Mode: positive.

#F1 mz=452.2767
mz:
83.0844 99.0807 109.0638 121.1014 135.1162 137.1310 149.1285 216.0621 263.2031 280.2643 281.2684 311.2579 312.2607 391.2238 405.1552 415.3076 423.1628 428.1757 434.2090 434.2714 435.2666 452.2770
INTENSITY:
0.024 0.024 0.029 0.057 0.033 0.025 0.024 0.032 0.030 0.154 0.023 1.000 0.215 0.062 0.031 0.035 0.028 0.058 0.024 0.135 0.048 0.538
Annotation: Fragments are those of a lysophosphatidylethanolamine. Mass fits LPE 16:1, C21H42NO7P, as [M+H]+. tR 5.4 min.

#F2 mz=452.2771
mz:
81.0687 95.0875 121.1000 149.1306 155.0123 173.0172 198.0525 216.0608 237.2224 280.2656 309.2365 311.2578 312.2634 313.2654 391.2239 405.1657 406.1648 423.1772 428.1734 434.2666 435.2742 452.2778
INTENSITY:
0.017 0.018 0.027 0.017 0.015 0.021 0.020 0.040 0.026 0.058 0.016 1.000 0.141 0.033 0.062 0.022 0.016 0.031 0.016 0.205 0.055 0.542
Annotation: [M+H]+ of LPE 16:1, C21H42NO7P (rule-based lipid annotation). Double-bond position and branching are not determined. tR 5.4 min.

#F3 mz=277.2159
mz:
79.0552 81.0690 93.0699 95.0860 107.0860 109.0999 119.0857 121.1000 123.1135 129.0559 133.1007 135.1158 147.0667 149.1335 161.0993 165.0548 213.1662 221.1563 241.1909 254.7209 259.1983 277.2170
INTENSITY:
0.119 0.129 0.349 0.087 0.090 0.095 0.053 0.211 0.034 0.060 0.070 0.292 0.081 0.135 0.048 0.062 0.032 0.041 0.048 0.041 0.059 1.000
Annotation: Ion formula C18H29O2+; adduct and structure open. Estimated probability 0.99. tR 5.5 min.

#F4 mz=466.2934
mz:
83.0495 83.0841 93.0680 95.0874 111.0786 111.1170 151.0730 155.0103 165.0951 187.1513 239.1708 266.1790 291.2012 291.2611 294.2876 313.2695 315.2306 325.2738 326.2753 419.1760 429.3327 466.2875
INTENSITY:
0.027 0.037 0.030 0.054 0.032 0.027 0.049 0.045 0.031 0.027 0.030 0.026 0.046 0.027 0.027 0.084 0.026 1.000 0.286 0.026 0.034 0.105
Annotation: [M+H]+ of LPE 17:1, C22H44NO7P (rule-based lipid annotation). tR 5.6 min.

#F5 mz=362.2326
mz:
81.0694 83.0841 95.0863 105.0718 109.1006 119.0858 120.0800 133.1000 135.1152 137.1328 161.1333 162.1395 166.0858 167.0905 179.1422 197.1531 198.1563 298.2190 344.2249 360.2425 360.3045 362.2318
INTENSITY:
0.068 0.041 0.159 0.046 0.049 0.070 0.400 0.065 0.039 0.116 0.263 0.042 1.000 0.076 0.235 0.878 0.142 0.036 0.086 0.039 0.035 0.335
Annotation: Likely formula C21H31NO4 ([M+H]+, ion C21H32NO4+). Likely class: Carboxylic acids and derivatives. Estimated probability 0.95. tR 5.6 min.
Ranked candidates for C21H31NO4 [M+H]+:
- CCCCCCCCC(=O)CCC(=O)NC(Cc1ccccc1)C(=O)O (in silico) (0.11)
- none of these (0.89)

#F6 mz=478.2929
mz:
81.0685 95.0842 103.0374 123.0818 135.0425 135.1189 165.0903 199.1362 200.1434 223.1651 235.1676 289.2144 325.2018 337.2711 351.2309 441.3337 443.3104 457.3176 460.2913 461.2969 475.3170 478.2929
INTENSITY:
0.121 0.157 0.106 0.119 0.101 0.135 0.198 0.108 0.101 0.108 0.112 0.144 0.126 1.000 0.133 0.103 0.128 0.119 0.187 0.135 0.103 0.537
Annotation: Level 3: LPE 18:2 | C23H44NO7P | [M+H]+. tR 5.6 min.

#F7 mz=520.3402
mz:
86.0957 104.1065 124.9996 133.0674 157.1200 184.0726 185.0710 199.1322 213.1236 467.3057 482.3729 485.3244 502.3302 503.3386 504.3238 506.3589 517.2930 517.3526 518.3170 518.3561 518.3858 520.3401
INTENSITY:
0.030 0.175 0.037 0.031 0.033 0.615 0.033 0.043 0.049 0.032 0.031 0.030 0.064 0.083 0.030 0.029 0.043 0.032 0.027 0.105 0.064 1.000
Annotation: lysophosphatidylcholine; LPC 18:2; C26H50NO7P; [M+H]+. tR 5.6 min.

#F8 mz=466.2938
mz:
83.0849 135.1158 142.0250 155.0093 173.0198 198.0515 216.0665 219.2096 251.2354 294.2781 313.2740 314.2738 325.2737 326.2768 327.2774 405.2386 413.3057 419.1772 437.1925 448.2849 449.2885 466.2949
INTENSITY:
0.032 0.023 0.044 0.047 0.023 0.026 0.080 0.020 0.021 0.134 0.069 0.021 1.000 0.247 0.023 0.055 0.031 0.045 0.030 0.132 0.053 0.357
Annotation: Fragments are those of a lysophosphatidylethanolamine. Mass fits LPE 17:1, C22H44NO7P, as [M+H]+. The chain is known only by its carbons and double bonds. tR 5.7 min.

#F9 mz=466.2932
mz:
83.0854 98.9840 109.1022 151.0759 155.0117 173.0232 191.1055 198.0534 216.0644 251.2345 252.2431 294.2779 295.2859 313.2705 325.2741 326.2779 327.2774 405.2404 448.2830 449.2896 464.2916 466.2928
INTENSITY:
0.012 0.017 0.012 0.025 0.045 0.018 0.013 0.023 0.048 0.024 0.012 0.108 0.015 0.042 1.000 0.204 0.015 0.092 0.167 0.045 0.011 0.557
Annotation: Fragments are those of a lysophosphatidylethanolamine. Mass fits LPE 17:1, C22H44NO7P, as [M+H]+. tR 5.7 min.

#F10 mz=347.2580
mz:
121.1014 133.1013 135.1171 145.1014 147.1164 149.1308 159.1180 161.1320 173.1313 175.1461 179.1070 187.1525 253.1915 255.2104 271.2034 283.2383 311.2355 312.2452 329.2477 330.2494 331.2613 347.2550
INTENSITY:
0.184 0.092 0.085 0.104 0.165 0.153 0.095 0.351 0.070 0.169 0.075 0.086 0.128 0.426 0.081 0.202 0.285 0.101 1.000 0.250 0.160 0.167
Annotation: Level 3: related to the [M+H-H2O]+ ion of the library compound, CC(C=CC(=O)O)C1CCC2C3CCC4CC(O)CCC4(C)C3CC(O)C12C, with -C2H2 (-26.0157 Da). That gives C22H35O3+. Treat the relationship as a lead only. tR 5.7 min.

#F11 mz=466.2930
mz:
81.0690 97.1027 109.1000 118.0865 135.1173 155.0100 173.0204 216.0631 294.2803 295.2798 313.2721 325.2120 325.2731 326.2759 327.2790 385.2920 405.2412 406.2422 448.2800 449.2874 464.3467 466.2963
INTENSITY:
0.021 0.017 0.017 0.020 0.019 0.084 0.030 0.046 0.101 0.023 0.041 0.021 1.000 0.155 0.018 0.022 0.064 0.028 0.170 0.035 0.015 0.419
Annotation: lysophosphatidylethanolamine; LPE 17:1; C22H44NO7P; [M+H]+. tR 5.7 min.

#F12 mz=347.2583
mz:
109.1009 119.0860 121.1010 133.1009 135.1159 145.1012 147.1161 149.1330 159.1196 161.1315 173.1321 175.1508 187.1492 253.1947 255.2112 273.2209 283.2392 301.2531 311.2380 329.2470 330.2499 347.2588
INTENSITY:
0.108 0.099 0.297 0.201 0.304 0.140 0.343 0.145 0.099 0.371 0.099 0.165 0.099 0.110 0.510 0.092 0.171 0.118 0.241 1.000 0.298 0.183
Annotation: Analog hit: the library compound | CC(C=CC(=O)O)C1CCC2C3CCC4CC(O)CCC4(C)C3CC(O)C12C | [M+H-H2O]+ | delta -26.0157 | -C2H2. That gives C22H35O3+. The formula is firmer than the structure. tR 5.7 min.

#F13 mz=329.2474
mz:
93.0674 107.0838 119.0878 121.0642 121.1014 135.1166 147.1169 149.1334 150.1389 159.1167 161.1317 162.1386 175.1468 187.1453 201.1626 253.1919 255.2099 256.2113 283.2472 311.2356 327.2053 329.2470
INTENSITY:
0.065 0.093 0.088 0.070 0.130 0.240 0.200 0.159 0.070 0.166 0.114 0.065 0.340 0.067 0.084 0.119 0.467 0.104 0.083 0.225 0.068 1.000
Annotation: Ion formula C22H33O2+; adduct and structure open. Estimated probability 1.00. tR 5.7 min.

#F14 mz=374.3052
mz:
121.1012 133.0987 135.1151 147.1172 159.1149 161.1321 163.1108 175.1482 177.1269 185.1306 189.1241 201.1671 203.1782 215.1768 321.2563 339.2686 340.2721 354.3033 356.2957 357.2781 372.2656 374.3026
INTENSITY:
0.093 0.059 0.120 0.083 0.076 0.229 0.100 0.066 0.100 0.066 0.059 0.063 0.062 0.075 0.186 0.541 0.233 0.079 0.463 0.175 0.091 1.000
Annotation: Ion formula C24H40NO2+; adduct and structure open. Likely class: Steroids and steroid derivatives. Estimated probability 0.97. tR 5.7 min.
Ranked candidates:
- CC(CCC(N)=O)C1CCC2C3CC=C4CC(O)CCC4(C)C3CCC12C as [M+H]+ (0.13)
- CC(CCC(N)=O)C1CCC2C3CC(O)C4CC(O)CCC4(C)C3CCC12C as [M+H-H2O]+ (in silico) (0.03)
- CC(CCC(N)=O)C1CCC2C3C(O)CC4CC(O)CCC4(C)C3CCC12C as [M+H-H2O]+ (0.03)
- none of these (0.81)

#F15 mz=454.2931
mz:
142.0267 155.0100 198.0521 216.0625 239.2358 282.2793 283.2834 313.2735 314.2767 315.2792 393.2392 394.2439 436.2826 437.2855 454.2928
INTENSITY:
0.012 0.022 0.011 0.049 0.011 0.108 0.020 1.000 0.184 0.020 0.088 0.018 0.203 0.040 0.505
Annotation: lysophosphatidylethanolamine; LPE 16:0; C21H44NO7P; [M+H]+. Branching and the place of the chain on the backbone are not determined. tR 5.8 min.

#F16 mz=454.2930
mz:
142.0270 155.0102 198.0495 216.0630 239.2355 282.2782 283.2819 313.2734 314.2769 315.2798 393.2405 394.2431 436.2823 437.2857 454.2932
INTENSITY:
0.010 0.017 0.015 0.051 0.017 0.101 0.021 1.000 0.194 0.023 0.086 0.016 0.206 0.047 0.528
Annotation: Fragments are those of a lysophosphatidylethanolamine. Mass fits LPE 16:0, C21H44NO7P, as [M+H]+. Branching and the place of the chain on the backbone are not determined. tR 5.8 min.

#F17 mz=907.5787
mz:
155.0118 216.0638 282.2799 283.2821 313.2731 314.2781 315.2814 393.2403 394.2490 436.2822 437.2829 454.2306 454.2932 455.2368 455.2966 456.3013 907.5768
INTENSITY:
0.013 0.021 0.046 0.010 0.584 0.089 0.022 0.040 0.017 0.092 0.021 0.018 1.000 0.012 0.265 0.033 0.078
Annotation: Ion formula C42H89N2O14P2+; adduct and structure open. Likely class: Glycerophospholipids. Estimated probability 1.00. tR 5.8 min.

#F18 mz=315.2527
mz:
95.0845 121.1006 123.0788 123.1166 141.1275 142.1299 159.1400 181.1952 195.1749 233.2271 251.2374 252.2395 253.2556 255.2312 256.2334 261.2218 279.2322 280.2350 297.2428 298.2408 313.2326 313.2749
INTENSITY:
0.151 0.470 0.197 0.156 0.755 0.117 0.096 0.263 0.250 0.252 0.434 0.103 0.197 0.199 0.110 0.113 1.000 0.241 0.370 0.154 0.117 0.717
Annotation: Likely formula C18H34O4 ([M+H]+, ion C18H35O4+). Estimated probability 0.98. tR 5.8 min.

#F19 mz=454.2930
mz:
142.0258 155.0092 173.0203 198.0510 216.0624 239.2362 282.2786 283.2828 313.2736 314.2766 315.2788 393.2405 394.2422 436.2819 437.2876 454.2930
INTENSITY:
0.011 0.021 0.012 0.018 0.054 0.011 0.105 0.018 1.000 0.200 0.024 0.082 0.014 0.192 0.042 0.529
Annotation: Fragments are those of a lysophosphatidylethanolamine. Mass fits LPE 16:0, C21H44NO7P, as [M+H]+. tR 5.8 min.

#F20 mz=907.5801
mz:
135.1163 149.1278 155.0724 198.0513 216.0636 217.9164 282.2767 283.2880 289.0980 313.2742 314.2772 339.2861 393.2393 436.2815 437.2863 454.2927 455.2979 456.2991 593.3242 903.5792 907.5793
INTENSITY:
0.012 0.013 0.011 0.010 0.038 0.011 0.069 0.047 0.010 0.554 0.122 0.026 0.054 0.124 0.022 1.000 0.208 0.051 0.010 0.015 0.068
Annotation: Ion formula C42H89N2O14P2+; adduct and structure open. Likely class: Glycerophospholipids. Estimated probability 1.00. tR 5.8 min.

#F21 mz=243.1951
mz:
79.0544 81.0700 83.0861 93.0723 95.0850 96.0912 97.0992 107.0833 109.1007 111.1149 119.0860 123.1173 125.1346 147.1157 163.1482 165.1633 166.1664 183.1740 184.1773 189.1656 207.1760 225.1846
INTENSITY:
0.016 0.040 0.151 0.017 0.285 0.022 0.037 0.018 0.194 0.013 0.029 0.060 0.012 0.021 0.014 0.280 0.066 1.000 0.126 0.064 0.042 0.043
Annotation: Ion formula C14H27O3+; adduct and structure open. Estimated probability 1.00. tR 5.8 min.

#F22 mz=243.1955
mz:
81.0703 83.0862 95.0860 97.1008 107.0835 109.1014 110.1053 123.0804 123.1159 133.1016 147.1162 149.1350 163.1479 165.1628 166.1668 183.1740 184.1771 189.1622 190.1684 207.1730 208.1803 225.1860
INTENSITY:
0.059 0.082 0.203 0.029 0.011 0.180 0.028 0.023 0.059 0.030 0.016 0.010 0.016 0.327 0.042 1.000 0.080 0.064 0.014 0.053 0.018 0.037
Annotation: Ion formula C14H27O3+; adduct and structure open. Estimated probability 1.00. tR 5.8 min.
Ranked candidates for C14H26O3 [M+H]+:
- [(Z)-12-hydroxydodec-9-enyl] acetate, CC(=O)OCCCCCCCCC=CCCO (0.15)
- none of these (0.85)

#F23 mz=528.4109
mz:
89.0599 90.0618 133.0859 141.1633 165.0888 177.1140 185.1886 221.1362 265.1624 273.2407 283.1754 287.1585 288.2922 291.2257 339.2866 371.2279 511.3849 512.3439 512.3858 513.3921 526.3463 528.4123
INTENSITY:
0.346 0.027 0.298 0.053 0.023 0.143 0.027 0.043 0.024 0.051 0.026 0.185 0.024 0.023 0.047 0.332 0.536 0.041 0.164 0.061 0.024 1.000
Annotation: Ion formula C26H58NO9+; adduct and structure open. Likely class: Organooxygen compounds. Estimated probability 1.00. tR 5.9 min.

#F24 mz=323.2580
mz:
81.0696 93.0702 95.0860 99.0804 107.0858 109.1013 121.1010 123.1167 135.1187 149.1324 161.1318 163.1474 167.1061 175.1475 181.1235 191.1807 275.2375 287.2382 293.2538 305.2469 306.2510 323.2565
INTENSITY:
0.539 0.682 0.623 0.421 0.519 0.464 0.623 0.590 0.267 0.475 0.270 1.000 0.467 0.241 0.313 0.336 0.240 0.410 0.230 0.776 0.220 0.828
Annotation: Ion formula C20H35O3+; adduct and structure open. Estimated probability 0.99. tR 5.9 min.

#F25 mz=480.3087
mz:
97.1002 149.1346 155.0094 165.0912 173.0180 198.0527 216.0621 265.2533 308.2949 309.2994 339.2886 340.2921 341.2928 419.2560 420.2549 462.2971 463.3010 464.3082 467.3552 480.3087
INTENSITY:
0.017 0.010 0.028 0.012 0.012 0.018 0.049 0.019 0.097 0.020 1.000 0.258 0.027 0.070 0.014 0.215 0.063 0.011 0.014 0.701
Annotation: Level 3: LPE 18:1 | C23H46NO7P | [M+H]+. Double-bond position and branching are not determined. tR 5.9 min.

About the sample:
Species: Homo sapiens
MS platform: maXis impact HD
Study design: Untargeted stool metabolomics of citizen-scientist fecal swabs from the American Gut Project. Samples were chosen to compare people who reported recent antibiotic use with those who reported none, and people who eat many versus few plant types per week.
Extract: 90% ethanol-water
Material: stool (fecal swab)
Method: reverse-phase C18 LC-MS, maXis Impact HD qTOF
Dataset: American Gut Phase 1 - Metabolomics
